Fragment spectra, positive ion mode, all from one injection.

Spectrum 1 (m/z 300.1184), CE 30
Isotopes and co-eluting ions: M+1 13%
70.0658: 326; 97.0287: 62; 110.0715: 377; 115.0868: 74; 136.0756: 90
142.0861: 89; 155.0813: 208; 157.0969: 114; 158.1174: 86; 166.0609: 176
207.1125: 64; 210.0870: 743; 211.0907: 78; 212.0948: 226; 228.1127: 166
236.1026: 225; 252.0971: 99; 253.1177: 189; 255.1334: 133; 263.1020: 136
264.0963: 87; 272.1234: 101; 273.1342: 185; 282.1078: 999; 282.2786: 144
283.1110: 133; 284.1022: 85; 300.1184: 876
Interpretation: Best formula C12H17N3O6 as [M+H]+; not identified further. It comes off at 4.3 min.

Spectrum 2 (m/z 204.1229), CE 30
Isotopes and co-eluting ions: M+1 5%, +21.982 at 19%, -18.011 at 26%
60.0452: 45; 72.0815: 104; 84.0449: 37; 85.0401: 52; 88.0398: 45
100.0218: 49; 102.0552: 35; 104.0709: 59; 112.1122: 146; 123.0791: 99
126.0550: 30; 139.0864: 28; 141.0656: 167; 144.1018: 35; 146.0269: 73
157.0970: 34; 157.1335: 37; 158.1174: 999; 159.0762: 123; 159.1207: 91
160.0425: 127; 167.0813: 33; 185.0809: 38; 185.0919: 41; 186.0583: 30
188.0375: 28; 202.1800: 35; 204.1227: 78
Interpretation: Ion formula C9H18NO4+; adduct and structure open. Likely class: Carboxylic acids and derivatives. It comes off at 4.3 min.

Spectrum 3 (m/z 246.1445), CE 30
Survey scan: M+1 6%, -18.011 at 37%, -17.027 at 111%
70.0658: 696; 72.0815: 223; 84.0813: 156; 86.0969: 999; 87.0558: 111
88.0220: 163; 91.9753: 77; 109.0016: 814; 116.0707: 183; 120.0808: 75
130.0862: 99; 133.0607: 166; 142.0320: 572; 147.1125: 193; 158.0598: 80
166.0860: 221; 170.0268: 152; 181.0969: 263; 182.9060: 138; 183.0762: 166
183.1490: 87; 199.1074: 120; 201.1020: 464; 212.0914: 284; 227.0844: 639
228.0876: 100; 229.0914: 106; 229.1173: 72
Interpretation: Ion C10H20N3O4+, likely [M+H]+ of C10H19N3O4; structure open. Likely class: Carboxylic acids and derivatives. It comes off at 4.3 min.

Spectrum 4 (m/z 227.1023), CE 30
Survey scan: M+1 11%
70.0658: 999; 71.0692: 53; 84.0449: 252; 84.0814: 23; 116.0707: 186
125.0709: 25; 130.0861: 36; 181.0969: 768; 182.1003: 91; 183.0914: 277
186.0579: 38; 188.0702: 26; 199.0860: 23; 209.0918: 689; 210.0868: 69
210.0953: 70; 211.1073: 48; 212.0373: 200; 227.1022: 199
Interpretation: Ion formula C10H15N2O4+; adduct and structure open. Likely class: Carboxylic acids and derivatives. It comes off at 4.3 min.

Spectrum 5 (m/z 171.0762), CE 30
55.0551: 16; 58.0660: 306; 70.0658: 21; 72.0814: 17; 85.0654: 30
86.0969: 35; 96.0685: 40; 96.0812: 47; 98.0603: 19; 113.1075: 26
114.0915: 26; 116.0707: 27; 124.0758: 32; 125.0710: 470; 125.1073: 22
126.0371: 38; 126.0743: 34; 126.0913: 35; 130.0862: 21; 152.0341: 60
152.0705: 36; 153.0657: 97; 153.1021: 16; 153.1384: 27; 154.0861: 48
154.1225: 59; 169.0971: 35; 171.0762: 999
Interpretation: Ion C7H11N2O3+, likely [M+H]+ of C7H10N2O3; structure open. It comes off at 4.3 min.
Possible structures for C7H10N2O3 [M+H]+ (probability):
1-methyl-5-imidazolelactic acid, Cn1cncc1CC(O)C(=O)O 29%
not listed 71%

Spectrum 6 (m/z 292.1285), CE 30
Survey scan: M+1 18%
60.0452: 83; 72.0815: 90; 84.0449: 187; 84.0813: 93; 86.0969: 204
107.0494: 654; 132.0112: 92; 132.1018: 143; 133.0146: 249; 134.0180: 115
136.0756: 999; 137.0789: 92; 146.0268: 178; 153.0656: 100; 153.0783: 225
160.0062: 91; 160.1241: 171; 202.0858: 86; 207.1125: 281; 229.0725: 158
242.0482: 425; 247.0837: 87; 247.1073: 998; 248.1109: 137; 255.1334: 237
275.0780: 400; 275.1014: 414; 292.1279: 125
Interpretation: Ion C14H18N3O4+, likely [M+H]+ of C14H17N3O4; structure open. Likely class: Carboxylic acids and derivatives. It comes off at 4.3 min.

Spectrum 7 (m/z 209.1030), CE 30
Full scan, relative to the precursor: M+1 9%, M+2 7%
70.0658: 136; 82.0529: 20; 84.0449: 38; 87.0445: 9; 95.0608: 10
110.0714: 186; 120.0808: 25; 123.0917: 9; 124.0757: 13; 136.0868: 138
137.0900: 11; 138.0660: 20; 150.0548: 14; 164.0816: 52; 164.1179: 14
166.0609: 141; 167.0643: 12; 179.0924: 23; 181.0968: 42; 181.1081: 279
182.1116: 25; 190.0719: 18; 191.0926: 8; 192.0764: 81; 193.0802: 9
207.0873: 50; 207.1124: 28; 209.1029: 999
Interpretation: Ion formula C9H13N4O2+; adduct and structure open. Likely class: Carboxylic acids and derivatives. It comes off at 4.3 min.

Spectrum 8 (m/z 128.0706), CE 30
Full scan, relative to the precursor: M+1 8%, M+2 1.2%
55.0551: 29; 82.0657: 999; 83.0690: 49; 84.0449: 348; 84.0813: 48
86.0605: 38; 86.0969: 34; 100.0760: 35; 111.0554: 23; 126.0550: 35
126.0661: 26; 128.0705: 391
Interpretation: Ion formula C6H10NO2+; adduct and structure open. It comes off at 4.3 min.

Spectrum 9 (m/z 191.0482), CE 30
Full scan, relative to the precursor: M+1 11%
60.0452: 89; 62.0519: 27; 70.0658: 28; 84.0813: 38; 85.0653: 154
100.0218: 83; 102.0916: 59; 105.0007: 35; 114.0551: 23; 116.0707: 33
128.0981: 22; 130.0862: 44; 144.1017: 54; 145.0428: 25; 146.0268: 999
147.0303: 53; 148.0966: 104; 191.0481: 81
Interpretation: Ion C6H11N2O3S+, likely [M+H]+ of C6H10N2O3S; structure open. Likely class: Carboxylic acids and derivatives. It comes off at 4.3 min.

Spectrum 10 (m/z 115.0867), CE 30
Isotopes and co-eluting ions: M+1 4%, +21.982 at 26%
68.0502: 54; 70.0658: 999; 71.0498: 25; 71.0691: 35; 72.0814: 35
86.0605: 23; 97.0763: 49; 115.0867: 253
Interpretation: Ion formula C5H11N2O+; adduct and structure open. Likely class: Carboxylic acids and derivatives. It comes off at 4.4 min.

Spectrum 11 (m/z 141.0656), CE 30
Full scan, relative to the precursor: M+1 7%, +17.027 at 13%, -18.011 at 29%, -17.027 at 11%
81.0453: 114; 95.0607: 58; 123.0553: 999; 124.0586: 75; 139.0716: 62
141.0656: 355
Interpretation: Ion formula C6H9N2O2+; adduct and structure open. Likely class: Azoles. It comes off at 4.4 min.

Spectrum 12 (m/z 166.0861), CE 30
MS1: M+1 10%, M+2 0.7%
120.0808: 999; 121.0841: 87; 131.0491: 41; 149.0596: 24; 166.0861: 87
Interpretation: Phenylalanine, C9H11NO2, [M+H]+, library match (level 2). SMILES NC(Cc1ccccc1)C(=O)O. (Organic acids and derivatives / Carboxylic acids and derivatives). It comes off at 4.4 min.

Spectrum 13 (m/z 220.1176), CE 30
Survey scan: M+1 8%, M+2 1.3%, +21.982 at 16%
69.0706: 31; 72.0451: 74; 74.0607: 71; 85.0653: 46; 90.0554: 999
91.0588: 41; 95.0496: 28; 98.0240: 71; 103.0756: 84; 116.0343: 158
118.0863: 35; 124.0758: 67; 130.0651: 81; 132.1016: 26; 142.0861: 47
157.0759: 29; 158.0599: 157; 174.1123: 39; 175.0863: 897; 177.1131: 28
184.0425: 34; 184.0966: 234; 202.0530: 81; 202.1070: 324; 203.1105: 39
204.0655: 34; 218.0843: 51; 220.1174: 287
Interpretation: C9H17NO5, seen as [M+H]+; assigned to pantothenic acid, CC(C)(CO)C(O)C(=O)NCCC(=O)O. It comes off at 4.4 min.
Possible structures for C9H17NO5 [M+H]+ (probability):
pantothenic acid, CC(C)(CO)C(O)C(=O)NCCC(=O)O 94%
not listed 6%

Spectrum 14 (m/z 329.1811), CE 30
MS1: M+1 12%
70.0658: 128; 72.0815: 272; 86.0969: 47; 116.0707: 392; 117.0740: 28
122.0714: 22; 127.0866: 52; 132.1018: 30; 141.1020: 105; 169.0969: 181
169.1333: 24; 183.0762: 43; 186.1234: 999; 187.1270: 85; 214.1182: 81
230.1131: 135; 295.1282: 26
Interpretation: Ion C14H25N4O5+, likely [M+H]+ of C14H24N4O5; structure open. Likely class: Carboxylic acids and derivatives. It comes off at 4.4 min.
Possible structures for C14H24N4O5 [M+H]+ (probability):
Asn-Val-Pro, CC(C)C(NC(=O)C(N)CC(N)=O)C(=O)N1CCCC1C(=O)O 55%
not listed 45%

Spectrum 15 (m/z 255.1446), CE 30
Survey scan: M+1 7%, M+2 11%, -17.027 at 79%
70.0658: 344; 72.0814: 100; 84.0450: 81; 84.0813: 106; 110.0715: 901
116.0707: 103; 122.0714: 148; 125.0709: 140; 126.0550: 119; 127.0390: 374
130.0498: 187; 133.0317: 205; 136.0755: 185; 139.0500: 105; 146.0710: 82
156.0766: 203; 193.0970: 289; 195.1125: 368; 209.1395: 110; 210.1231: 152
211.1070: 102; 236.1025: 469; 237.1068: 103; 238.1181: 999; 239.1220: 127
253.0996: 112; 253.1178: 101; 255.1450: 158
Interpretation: Ion C11H19N4O3+, likely [M+H]+ of C11H18N4O3; structure open. It comes off at 4.4 min.

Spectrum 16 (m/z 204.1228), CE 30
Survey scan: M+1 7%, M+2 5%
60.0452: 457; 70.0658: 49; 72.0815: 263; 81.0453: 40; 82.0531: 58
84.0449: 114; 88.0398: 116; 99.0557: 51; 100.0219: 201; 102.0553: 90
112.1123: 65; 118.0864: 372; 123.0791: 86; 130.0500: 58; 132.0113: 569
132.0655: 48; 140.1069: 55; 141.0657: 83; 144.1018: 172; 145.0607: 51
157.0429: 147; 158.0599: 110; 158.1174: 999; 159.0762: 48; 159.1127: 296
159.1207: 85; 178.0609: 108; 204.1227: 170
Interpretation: Ion formula C9H18NO4+; adduct and structure open. Likely class: Carboxylic acids and derivatives. It comes off at 4.4 min.

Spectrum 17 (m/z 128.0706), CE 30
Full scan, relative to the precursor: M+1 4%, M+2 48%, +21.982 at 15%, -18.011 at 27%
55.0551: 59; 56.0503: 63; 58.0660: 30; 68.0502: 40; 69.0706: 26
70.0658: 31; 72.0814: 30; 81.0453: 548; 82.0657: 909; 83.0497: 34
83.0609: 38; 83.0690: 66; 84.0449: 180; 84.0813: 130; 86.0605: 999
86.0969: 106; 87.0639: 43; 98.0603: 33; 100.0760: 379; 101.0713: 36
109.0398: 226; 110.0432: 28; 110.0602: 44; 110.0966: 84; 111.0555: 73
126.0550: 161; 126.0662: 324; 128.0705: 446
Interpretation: Ion formula C6H10NO2+; adduct and structure open. It comes off at 4.5 min.

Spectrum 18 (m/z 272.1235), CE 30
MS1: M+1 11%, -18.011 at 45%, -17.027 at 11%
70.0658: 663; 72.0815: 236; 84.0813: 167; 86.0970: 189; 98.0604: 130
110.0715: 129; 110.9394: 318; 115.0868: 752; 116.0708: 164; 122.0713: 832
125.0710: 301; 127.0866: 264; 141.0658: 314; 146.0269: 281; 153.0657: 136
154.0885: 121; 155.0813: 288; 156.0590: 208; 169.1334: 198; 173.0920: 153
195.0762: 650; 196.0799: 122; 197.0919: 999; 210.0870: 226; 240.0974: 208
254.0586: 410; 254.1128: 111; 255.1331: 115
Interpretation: Tentative composition C11H18N3O5+. It comes off at 4.5 min.

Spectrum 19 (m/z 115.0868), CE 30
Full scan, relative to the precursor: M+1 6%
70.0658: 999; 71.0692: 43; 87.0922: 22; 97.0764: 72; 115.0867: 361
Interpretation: Ion formula C5H11N2O+; adduct and structure open. Likely class: Carboxylic acids and derivatives. It comes off at 4.5 min.
Possible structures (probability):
3-aminopiperidin-2-one, NC1CCCNC1=O as [M+H]+ 29%
Ornithine, NCCCC(N)C(=O)O as [M+H-H2O]+ 16%
prolinamide, NC(=O)C1CCCN1 as [M+H]+ 4%
not listed 51%

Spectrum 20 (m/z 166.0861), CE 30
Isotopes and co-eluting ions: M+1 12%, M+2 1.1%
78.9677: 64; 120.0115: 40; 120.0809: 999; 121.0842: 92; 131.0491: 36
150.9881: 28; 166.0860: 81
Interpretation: Neutral formula C9H11NO2 ([M+H]+); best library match Phenylalanine, SMILES C(=O)(O)C(N)Cc1ccccc1. Compound class: Organic acids and derivatives / Carboxylic acids and derivatives. It comes off at 4.6 min.

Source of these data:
Organism or sample type: Mus musculus gut microbiota
MS platform: Thermo Q Exactive Orbitrap
Study design: Fecal microbiota from mice were cultured anaerobically with 13C-labelled inulin or 13C-cellulose to trace fiber-derived metabolites. The design pairs each mouse sample across the two fibers, and the culture medium was analysed by stable isotope-resolved metabolomics.
Material: culture medium of fecal microbiota
Treatment: 13C-cellulose
Time: 24 h
Method: HILIC positive mode
Dose: 4 g/L
Dataset: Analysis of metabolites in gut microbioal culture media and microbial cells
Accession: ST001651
